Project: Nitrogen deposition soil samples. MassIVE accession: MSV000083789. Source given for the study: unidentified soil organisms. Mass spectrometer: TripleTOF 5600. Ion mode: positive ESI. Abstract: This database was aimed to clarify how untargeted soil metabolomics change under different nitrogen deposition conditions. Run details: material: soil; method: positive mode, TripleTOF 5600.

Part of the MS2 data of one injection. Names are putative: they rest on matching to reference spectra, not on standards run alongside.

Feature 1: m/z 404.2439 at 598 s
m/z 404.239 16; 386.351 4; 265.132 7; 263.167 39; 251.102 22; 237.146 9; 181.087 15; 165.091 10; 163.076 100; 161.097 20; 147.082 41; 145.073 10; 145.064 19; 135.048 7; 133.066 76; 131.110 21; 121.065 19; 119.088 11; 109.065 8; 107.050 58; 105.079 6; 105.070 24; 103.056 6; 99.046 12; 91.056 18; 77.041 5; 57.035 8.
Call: Ion formula C23H34NO5+; adduct and structure open. (p = 0.98).
Annotated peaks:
m/z 404.239 C23H34NO5+ precursor
m/z 263.167 C16H23O3+
m/z 237.146 C14H21O3+
m/z 181.087 C10H13O3+
m/z 165.091 C10H13O2+
m/z 163.076 C10H11O2+
m/z 161.097 C11H13O+
m/z 147.082 C10H11O+
m/z 145.064 C10H9O+
m/z 133.066 C9H9O+
m/z 121.065 C8H9O+
m/z 109.065 C7H9O+
m/z 107.050 C7H7O+
m/z 105.070 C8H9+
m/z 103.056 C8H7+
m/z 99.046 C5H7O2+
m/z 57.035 C3H5O+

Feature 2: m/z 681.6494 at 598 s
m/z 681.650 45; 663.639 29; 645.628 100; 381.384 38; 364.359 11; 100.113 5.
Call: Likely formula C42H84N2O4 ([M+H]+, ion C42H85N2O4+). (p = 0.98).
Possible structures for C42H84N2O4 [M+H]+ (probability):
CCCCCCC(O)CCCCCCCCCCC(=O)NCCCCCCNC(=O)CCCCCCCCCCC(O)CCCCCC: 0.46
CCCCCCCCC(O)CCCCCCCCC(=O)NCCCCCCNC(=O)CCCCCCCCC(O)CCCCCCCC: 0.05
not listed: 0.49
Annotated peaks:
m/z 681.650 C42H85N2O4+ precursor
m/z 663.639 C42H83N2O3+ (loss of H2O)
m/z 645.628 C42H81N2O2+ (loss of 2 H2O)
m/z 381.384 C24H49N2O+
m/z 364.359 C24H46NO+
m/z 100.113 C6H14N+

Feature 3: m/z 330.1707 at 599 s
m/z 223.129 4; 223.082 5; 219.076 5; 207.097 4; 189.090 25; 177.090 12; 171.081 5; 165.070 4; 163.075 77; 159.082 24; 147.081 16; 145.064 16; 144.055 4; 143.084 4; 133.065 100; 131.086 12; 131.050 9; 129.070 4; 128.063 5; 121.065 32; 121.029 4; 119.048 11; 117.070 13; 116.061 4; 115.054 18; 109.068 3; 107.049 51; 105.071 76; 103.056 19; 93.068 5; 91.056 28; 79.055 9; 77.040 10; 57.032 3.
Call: Tentative: 2,2`-{Methylenebis[(4,1-phenylene)oxymethylene]}bis(oxirane) (C19H20O4, [M+NH4]+), c1cc(OCC2CO2)ccc1Cc1ccc(OCC2CO2)cc1, or a close isomer.
Annotated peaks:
m/z 189.090 C12H13O2+
m/z 171.081 C12H11O+
m/z 165.070 C13H9+
m/z 163.075 C10H11O2+
m/z 159.082 C11H11O+
m/z 147.081 C10H11O+
m/z 145.064 C10H9O+
m/z 143.084 C11H11+
m/z 133.065 C9H9O+
m/z 129.070 C10H9+
m/z 121.065 C8H9O+
m/z 117.070 C9H9+
m/z 115.054 C9H7+
m/z 107.049 C7H7O+
m/z 103.056 C8H7+
m/z 93.068 C7H9+
m/z 91.056 C7H7+
m/z 79.055 C6H7+
m/z 77.040 C6H5+

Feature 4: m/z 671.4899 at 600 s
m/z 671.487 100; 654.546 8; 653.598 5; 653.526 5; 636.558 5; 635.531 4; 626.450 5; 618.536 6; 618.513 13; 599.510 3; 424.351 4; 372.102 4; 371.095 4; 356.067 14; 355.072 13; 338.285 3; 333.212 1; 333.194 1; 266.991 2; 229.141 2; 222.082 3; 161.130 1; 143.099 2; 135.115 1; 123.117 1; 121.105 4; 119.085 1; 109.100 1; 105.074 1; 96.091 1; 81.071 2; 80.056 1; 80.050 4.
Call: Not annotated.

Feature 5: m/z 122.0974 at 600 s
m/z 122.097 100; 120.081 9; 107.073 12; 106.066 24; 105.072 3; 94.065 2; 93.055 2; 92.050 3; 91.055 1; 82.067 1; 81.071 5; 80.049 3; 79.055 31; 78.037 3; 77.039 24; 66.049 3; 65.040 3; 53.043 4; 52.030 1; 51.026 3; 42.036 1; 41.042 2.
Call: Ion formula C8H12N+; adduct and structure open. (p = 1.00).
Annotated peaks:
m/z 122.097 C8H12N+ precursor
m/z 106.066 C7H8N+ (loss of CH4)
m/z 94.065 C6H8N+ (loss of C2H4)
m/z 92.050 C6H6N+ (loss of C2H6)
m/z 81.071 C6H9+ (loss of C2H3N)
m/z 80.049 C5H6N+ (loss of C3H6)
m/z 79.055 C6H7+ (loss of C2H5N)
m/z 77.039 C6H5+ (loss of C2H7N)
m/z 65.040 C5H5+ (loss of C3H7N)

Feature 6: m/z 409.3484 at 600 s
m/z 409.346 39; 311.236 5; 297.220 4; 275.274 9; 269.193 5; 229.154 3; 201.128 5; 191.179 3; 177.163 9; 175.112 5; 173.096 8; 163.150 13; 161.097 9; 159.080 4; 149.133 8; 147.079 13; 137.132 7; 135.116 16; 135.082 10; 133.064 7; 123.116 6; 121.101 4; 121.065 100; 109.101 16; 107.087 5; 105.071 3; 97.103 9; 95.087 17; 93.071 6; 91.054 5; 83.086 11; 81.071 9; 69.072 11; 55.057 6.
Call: Likely formula C29H44O ([M+H]+, ion C29H45O+). (p = 0.91).
Possible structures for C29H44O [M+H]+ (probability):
C=C(C)C(CC)CCC(C)C1CCC2C3CCC4=CC(=O)C=CC4(C)C3CCC12C (in silico): 0.14
not listed: 0.86
Annotated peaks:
m/z 409.346 C29H45O+ precursor
m/z 311.236 C22H31O+ (loss of C7H14)
m/z 297.220 C21H29O+
m/z 275.274 C20H35+
m/z 269.193 C19H25O+
m/z 201.128 C14H17O+
m/z 177.163 C13H21+
m/z 175.112 C12H15O+
m/z 173.096 C12H13O+
m/z 163.150 C12H19+
m/z 161.097 C11H13O+
m/z 159.080 C11H11O+
m/z 149.133 C11H17+
m/z 147.079 C10H11O+
m/z 137.132 C10H17+
m/z 135.116 C10H15+
m/z 135.082 C9H11O+
m/z 133.064 C9H9O+
m/z 123.116 C9H15+
m/z 121.101 C9H13+
m/z 121.065 C8H9O+
m/z 109.101 C8H13+
m/z 107.087 C8H11+
m/z 97.103 C7H13+
m/z 95.087 C7H11+
m/z 93.071 C7H9+
m/z 91.054 C7H7+
m/z 83.086 C6H11+
m/z 81.071 C6H9+

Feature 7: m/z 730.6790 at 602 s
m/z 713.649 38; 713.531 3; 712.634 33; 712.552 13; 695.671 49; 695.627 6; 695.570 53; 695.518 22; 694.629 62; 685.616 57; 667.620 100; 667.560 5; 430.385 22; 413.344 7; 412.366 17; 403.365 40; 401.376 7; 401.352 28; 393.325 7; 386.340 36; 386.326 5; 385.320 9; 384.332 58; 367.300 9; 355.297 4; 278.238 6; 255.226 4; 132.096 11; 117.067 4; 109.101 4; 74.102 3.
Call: No annotation.

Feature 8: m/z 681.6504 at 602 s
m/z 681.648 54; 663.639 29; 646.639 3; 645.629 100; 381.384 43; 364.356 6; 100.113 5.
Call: Likely formula C42H84N2O4 ([M+H]+, ion C42H85N2O4+). (p = 0.98).
Possible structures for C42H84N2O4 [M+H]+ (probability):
CCCCCCC(O)CCCCCCCCCCC(=O)NCCCCCCNC(=O)CCCCCCCCCCC(O)CCCCCC: 0.46
CCCCCCCCC(O)CCCCCCCCC(=O)NCCCCCCNC(=O)CCCCCCCCC(O)CCCCCCCC: 0.05
not listed: 0.49
Annotated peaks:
m/z 681.648 C42H85N2O4+ precursor
m/z 663.639 C42H83N2O3+ (loss of H2O)
m/z 645.629 C42H81N2O2+ (loss of 2 H2O)
m/z 381.384 C24H49N2O+
m/z 364.356 C24H46NO+
m/z 100.113 C6H14N+

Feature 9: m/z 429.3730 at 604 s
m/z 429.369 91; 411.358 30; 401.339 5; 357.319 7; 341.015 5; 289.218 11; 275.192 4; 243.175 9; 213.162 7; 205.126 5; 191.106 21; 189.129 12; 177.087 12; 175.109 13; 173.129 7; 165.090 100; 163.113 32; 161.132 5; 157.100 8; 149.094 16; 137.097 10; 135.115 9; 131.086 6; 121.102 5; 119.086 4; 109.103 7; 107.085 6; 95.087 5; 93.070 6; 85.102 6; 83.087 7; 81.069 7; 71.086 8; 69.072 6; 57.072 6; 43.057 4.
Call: Ion formula C29H49O2+; adduct and structure open. (p = 0.95).
Annotated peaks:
m/z 429.369 C29H49O2+ precursor
m/z 401.339 C27H45O2+ (loss of C2H4)
m/z 289.218 C19H29O2+
m/z 243.175 C17H23O+
m/z 213.162 C16H21+
m/z 191.106 C12H15O2+
m/z 189.129 C13H17O+
m/z 165.090 C10H13O2+
m/z 163.113 C11H15O+
m/z 161.132 C12H17+
m/z 157.100 C12H13+
m/z 137.097 C9H13O+
m/z 131.086 C10H11+
m/z 121.102 C9H13+
m/z 119.086 C9H11+
m/z 107.085 C8H11+
m/z 95.087 C7H11+
m/z 93.070 C7H9+
m/z 85.102 C6H13+
m/z 83.087 C6H11+
m/z 81.069 C6H9+
m/z 71.086 C5H11+

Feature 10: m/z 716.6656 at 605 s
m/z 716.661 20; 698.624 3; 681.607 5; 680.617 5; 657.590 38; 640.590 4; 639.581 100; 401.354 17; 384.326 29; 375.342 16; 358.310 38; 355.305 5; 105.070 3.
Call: No confident match or formula.

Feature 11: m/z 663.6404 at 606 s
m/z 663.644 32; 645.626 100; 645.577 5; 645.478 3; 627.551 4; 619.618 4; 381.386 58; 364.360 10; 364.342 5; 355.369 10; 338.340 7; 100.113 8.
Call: Best ion formula, uncertain: C42H83N2O3+. (p = 0.76).
Annotated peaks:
m/z 663.644 C42H83N2O3+ precursor
m/z 645.626 C42H81N2O2+ (loss of H2O)
m/z 619.618 C40H79N2O2+ (loss of C2H4O)
m/z 381.386 C24H49N2O+
m/z 364.360 C24H46NO+
m/z 355.369 C22H47N2O+
m/z 338.340 C22H44NO+
m/z 100.113 C6H14N+

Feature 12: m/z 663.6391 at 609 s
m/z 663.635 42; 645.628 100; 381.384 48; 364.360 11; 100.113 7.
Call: Likely formula C42H82N2O3 ([M+H]+, ion C42H83N2O3+). (p = 0.76).
Possible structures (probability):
CCCCCCC(O)CCCCCCCCCCC(=O)NCCCCCCNC(=O)CCCCCCCCCCC(O)CCCCCC as [M+H-H2O]+: 0.06
CCCCCCCCC=CCCCCCCCC(=O)NCCCCCCNC(=O)CCCCCCCCCCC(O)CCCCCC as [M+H]+ (in silico): 0.06
not listed: 0.88
Annotated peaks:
m/z 663.635 C42H83N2O3+ precursor
m/z 645.628 C42H81N2O2+ (loss of H2O)
m/z 381.384 C24H49N2O+
m/z 364.360 C24H46NO+
m/z 100.113 C6H14N+

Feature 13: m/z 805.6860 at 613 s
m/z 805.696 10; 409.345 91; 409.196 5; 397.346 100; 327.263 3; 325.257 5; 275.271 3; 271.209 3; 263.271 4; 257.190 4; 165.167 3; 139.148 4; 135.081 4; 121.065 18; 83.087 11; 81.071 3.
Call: Unknown.

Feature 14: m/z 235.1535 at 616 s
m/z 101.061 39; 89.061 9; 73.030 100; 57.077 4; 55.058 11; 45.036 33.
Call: Likely formula C11H22O5 ([M+H]+, ion C11H23O5+). (p = 0.96).
Possible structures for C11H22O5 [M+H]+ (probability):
2-[2-(2-butoxyethoxy)ethoxy]ethyl formate, CCCCOCCOCCOCCOC=O: 0.20
not listed: 0.80
Annotated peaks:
m/z 101.061 C5H9O2+
m/z 89.061 C4H9O2+
m/z 73.030 C3H5O2+

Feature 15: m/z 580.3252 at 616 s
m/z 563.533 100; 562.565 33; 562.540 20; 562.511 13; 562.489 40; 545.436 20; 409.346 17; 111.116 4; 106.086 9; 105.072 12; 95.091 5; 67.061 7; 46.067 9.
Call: Unknown.

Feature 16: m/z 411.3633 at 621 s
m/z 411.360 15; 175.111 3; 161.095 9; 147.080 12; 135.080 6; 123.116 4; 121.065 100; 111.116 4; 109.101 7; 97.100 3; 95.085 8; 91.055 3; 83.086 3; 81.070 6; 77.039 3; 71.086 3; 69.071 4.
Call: Ion formula C29H47O+; adduct and structure open. (p = 1.00).
Possible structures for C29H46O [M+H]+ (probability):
stigmast-1,4-dien-3-one, CCC(CCC(C)C1CCC2C3CCC4=CC(=O)C=CC4(C)C3CCC12C)C(C)C: 0.40
5DFB5B8A-B23B-476A-A16D-E3081D5A7195, CCC(CCC(C)C1CCC2C3CCC4=CC=CC(=O)C4(C)C3CCC12C)C(C)C: 0.04
not listed: 0.56
Annotated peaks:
m/z 411.360 C29H47O+ precursor
m/z 161.095 C11H13O+
m/z 147.080 C10H11O+
m/z 135.080 C9H11O+
m/z 121.065 C8H9O+
m/z 111.116 C8H15+
m/z 109.101 C8H13+
m/z 95.085 C7H11+
m/z 81.070 C6H9+
m/z 69.071 C5H9+

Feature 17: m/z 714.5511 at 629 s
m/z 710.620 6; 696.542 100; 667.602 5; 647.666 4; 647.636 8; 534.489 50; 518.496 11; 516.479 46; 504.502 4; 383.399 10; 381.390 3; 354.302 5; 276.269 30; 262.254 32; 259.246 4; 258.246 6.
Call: Likely formula C40H75NO9 ([M+H]+, ion C40H76NO9+). (p = 0.98).
Annotated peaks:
m/z 696.542 C40H74NO8+ (loss of H2O)
m/z 534.489 C34H64NO3+
m/z 518.496 C34H64NO2+
m/z 516.479 C34H62NO2+
m/z 354.302 C21H40NO3+
m/z 276.269 C19H34N+
m/z 262.254 C18H32N+
m/z 258.246 C15H32NO2+

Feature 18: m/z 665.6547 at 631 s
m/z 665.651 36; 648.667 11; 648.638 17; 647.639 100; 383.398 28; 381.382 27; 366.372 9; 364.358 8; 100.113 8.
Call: Likely formula C42H84N2O3 ([M+H]+, ion C42H85N2O3+). (p = 0.98).
Possible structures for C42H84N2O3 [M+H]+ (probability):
CCCCCCCCCCCCCCCCCC(=O)NCCCCCCNC(=O)CCCCCCCCCCC(O)CCCCCC (in silico): 0.16
CCCCCCCCCCCCCCCCCC(=O)NCCCCCCNC(=O)CC(O)CCCCCCCCCCCCCCC (in silico): 0.04
not listed: 0.80
Annotated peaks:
m/z 665.651 C42H85N2O3+ precursor
m/z 647.639 C42H83N2O2+ (loss of H2O)
m/z 383.398 C24H51N2O+
m/z 381.382 C24H49N2O+
m/z 366.372 C24H48NO+
m/z 364.358 C24H46NO+
m/z 100.113 C6H14N+
